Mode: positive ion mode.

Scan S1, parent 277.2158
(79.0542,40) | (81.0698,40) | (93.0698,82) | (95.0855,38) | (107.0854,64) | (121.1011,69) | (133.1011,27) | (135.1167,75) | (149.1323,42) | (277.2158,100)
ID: Composition C18H29O2+; not identified further. It comes off at 6.2 min.

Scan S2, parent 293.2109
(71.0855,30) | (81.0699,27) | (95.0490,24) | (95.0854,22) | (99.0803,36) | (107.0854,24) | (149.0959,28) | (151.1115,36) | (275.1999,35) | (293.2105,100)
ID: Composition C18H29O3+; not identified further. It comes off at 6.4 min.

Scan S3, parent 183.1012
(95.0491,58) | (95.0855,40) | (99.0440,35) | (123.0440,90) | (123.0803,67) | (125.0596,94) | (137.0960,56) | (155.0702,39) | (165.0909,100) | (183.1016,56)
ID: Composition C10H15O3+; not identified further. It comes off at 6.1 min.

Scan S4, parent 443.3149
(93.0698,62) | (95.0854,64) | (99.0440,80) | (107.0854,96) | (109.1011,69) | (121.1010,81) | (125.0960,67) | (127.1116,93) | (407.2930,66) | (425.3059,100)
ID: Unknown. It comes off at 5.6 min.

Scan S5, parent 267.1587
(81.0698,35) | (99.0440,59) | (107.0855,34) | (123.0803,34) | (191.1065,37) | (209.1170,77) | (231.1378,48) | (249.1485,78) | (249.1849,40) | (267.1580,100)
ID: Composition C15H23O4+; not identified further. It comes off at 5.6 min.

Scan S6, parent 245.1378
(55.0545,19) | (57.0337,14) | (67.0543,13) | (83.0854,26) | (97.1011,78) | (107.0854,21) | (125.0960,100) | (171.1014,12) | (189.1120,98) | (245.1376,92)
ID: Fragments: 189.1120 C9H17O4+, 125.0960 C8H13O+, 97.1011 C7H13+, 83.0854 C6H11+. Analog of Diethyl 2-methyl-3-oxosuccinate (CCOC(=O)C(=O)C(C)C(=O)OCC); mass difference +42.0470, +C3H6. Likely C12H20O5, observed as [M+H]+. The formula is firmer than the structure. It comes off at 6.0 min.

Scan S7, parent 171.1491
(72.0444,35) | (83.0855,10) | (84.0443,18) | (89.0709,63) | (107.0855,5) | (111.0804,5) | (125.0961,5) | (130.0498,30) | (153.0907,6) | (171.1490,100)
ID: Assigned ions: 89.0709 C3H9N2O+, 72.0444 C3H6NO+. Likely formula C9H18N2O ([M+H]+, ion C9H19N2O+). It comes off at 6.2 min.
Chance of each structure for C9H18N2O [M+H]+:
3-Cyclohexyl-1,1-dimethylurea, CN(C)C(=O)NC1CCCCC1 (14%)
other (86%)

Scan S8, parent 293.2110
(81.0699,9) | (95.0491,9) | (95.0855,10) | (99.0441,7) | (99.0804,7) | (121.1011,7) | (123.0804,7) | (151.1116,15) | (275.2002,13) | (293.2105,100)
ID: Composition C18H29O3+; not identified further. It comes off at 6.1 min.

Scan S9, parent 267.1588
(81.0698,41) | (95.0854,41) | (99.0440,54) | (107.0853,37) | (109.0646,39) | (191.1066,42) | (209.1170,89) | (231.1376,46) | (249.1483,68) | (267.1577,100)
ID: Peaks explained: 249.1483 C15H21O3+, 209.1170 C12H17O3+. Composition C15H23O4+; not identified further. It comes off at 5.9 min.

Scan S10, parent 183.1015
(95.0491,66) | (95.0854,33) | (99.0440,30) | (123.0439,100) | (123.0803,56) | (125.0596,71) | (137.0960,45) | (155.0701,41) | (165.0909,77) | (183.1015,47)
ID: Peaks explained: 165.0909 C10H13O2+, 123.0439 C7H7O2+. Composition C10H15O3+; not identified further. It comes off at 5.9 min.

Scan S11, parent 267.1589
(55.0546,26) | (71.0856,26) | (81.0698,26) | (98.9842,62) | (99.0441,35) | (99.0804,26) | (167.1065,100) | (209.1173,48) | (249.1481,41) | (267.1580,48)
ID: Fragment formulas: 249.1481 C15H21O3+, 209.1173 C12H17O3+, 167.1065 C10H15O2+. Composition C15H23O4+; not identified further. It comes off at 6.6 min.

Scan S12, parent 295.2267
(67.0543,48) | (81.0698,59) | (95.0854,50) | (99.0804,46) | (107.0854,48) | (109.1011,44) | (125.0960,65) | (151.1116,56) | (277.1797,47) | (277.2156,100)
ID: Assigned ions: 277.2156 C18H29O2+, 151.1116 C10H15O+, 125.0960 C8H13O+, 81.0698 C6H9+. Composition C18H31O3+; not identified further. It comes off at 5.7 min.

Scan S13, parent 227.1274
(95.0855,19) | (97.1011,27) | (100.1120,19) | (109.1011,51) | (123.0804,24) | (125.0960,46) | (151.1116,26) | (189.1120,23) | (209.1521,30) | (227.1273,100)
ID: Composition C12H19O4+; not identified further. It comes off at 5.6 min.

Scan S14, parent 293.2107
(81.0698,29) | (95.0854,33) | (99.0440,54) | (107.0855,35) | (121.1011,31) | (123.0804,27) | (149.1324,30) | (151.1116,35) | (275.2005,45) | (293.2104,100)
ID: Composition C18H29O3+; not identified further. Class: Fatty Acyls. It comes off at 5.7 min.

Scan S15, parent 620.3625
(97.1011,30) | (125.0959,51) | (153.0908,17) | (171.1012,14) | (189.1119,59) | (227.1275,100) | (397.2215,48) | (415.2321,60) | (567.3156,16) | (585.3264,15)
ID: Best ion formula, uncertain: C30H54NO12+. It comes off at 5.8 min.

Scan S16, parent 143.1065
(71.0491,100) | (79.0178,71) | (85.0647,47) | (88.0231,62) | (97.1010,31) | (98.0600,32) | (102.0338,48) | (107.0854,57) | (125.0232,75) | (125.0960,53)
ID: Likely formula C8H14O2 ([M+H]+, ion C8H15O2+). It comes off at 6.3 min.

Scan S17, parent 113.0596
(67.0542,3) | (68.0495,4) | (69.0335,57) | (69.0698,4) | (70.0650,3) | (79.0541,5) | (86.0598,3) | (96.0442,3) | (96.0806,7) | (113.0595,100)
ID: Main product ions: 69.0698 C5H9+, 69.0335 C4H5O+, 67.0542 C5H7+. Composition C6H9O2+; not identified further. May be an in-source fragment. It comes off at 5.6 min.

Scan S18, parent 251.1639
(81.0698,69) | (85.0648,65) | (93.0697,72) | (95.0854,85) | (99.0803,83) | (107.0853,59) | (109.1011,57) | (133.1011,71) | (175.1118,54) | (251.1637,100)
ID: Composition C15H23O3+; not identified further. It comes off at 6.3 min.

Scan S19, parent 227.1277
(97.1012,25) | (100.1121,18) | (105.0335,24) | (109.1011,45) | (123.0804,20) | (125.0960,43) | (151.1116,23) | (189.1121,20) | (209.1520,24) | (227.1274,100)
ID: Composition C12H19O4+; not identified further. It comes off at 6.0 min.

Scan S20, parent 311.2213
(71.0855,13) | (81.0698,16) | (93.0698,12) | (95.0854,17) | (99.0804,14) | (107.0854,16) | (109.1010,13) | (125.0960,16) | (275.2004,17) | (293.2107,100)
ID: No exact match. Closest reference: 8-hydroxy-8-(3-octyloxiran-2-yl)octanoic acid, CCCCCCCCC1OC1C(O)CCCCCCC(=O)O ([M+H-H2O]+ 297.2424), shifted by +13.9793 (+O -H2). Ion formula C18H31O4+. The formula is firmer than the structure. It comes off at 6.3 min.

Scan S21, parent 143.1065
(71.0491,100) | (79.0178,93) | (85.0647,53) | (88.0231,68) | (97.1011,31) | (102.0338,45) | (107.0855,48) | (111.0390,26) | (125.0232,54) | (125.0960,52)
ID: Fragment formulas: 125.0960 C8H13O+, 107.0855 C8H11+, 97.1011 C7H13+, 85.0647 C5H9O+, 71.0491 C4H7O+. Likely formula C8H14O2 ([M+H]+, ion C8H15O2+). It comes off at 5.7 min.

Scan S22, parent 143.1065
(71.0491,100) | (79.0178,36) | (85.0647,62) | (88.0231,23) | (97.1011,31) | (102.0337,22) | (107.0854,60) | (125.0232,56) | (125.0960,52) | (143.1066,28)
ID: Composition C8H15O2+; not identified further. It comes off at 5.5 min.

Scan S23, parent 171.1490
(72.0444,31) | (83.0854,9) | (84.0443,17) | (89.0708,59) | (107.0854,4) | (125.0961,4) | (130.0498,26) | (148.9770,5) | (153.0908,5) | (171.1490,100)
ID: Fragment formulas: 89.0708 C3H9N2O+, 72.0444 C3H6NO+. Likely formula C9H18N2O ([M+H]+, ion C9H19N2O+). It comes off at 6.4 min.
Chance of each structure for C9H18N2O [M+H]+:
3-Cyclohexyl-1,1-dimethylurea, CN(C)C(=O)NC1CCCCC1 (14%)
other (86%)

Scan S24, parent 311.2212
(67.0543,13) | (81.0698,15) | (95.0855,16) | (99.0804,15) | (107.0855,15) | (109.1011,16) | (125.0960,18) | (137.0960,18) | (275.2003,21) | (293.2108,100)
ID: Assigned ions: 293.2108 C18H29O3+, 275.2003 C18H27O2+, 137.0960 C9H13O+, 125.0960 C8H13O+. Composition C18H31O4+; not identified further. It comes off at 6.0 min.

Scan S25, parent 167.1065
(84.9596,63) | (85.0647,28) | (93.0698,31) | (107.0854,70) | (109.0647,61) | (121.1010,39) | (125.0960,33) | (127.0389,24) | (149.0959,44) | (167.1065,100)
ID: Fragment formulas: 149.0959 C10H13O+, 109.0647 C7H9O+, 107.0854 C8H11+. Composition C10H15O2+; not identified further. It comes off at 5.5 min.

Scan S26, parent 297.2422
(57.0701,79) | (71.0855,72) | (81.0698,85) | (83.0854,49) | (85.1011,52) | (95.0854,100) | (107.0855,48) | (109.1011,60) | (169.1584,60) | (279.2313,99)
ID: Composition C18H33O3+; not identified further. It comes off at 6.4 min.

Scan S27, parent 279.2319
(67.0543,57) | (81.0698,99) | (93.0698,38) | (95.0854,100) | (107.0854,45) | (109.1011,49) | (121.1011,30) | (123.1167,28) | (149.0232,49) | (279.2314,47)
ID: Composition C18H31O2+; not identified further. Class: Fatty Acyls. It comes off at 6.5 min.

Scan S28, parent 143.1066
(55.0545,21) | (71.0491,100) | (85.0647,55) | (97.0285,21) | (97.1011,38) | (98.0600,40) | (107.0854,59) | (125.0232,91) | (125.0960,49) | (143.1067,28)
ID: Composition C8H15O2+; not identified further. It comes off at 6.5 min.

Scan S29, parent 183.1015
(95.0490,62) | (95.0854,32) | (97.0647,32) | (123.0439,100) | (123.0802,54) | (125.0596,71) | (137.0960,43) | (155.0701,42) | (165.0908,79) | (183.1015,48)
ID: Composition C10H15O3+; not identified further. It comes off at 6.4 min.

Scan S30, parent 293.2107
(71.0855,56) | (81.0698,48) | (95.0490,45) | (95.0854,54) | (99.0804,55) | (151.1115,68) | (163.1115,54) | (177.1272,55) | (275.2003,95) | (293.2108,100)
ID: Fragments: 275.2003 C18H27O2+, 177.1272 C12H17O+, 163.1115 C11H15O+, 151.1115 C10H15O+, 99.0804 C6H11O+, 71.0855 C5H11+. Composition C18H29O3+; not identified further. It comes off at 5.5 min.

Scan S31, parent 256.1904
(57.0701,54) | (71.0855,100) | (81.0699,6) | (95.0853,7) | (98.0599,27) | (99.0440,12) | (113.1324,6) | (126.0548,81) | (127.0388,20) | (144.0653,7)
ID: Composition C14H26NO3+; not identified further. It comes off at 5.6 min.

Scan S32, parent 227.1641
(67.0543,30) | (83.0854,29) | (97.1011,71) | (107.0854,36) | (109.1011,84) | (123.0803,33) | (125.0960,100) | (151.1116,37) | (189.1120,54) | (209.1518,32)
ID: Main product ions: 125.0960 C8H13O+, 109.1011 C8H13+. Composition C13H23O3+; not identified further. It comes off at 5.8 min.

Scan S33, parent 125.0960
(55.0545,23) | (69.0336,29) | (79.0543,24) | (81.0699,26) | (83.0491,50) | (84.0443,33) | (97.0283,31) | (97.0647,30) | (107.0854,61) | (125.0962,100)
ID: Assigned ions: 107.0854 C8H11+, 83.0491 C5H7O+. Composition C8H13O+; not identified further. It comes off at 6.5 min.

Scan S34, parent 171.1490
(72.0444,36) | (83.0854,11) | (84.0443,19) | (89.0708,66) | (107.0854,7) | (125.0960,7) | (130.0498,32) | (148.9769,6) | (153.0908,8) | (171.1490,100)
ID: Assigned ions: 89.0708 C3H9N2O+, 84.0443 C4H6NO+, 72.0444 C3H6NO+. Likely formula C9H18N2O ([M+H]+, ion C9H19N2O+). It comes off at 5.7 min.
Chance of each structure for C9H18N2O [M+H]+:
3-Cyclohexyl-1,1-dimethylurea, CN(C)C(=O)NC1CCCCC1 (14%)
other (86%)

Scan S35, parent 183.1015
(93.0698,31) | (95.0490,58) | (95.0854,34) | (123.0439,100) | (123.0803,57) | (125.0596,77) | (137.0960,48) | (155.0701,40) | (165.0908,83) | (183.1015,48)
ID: Assigned ions: 165.0908 C10H13O2+, 125.0596 C7H9O2+, 123.0439 C7H7O2+, 95.0490 C6H7O+. Composition C10H15O3+; not identified further. It comes off at 5.7 min.

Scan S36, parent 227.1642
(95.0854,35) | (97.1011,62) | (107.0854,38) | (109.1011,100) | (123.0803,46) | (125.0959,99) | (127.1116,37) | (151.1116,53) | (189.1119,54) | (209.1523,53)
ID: Assigned ions: 151.1116 C10H15O+, 125.0959 C8H13O+, 109.1011 C8H13+, 97.1011 C7H13+. Composition C13H23O3+; not identified further. It comes off at 5.6 min.

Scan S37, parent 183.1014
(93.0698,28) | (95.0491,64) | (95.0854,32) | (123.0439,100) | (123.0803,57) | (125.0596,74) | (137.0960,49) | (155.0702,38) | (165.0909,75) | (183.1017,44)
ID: Fragment formulas: 165.0909 C10H13O2+, 125.0596 C7H9O2+, 123.0439 C7H7O2+. Composition C10H15O3+; not identified further. It comes off at 6.2 min.

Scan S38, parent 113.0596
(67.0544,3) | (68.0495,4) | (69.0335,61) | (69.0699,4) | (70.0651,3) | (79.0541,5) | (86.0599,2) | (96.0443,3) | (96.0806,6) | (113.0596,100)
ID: Peaks explained: 69.0699 C5H9+, 69.0335 C4H5O+. Composition C6H9O2+; not identified further. It comes off at 6.5 min.
Chance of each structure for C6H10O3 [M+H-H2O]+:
(Hydroxyethyl)methacrylate, C=C(C)C(=O)OCCO (39%)
other (61%)

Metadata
Source given for the study: built environment
Instrument: Q Exactive
Study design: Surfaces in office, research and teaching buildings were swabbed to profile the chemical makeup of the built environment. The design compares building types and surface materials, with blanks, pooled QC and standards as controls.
This injection: extract: 50% ethanol; method: C18 positive ESI Q Exactive Plus
Dataset: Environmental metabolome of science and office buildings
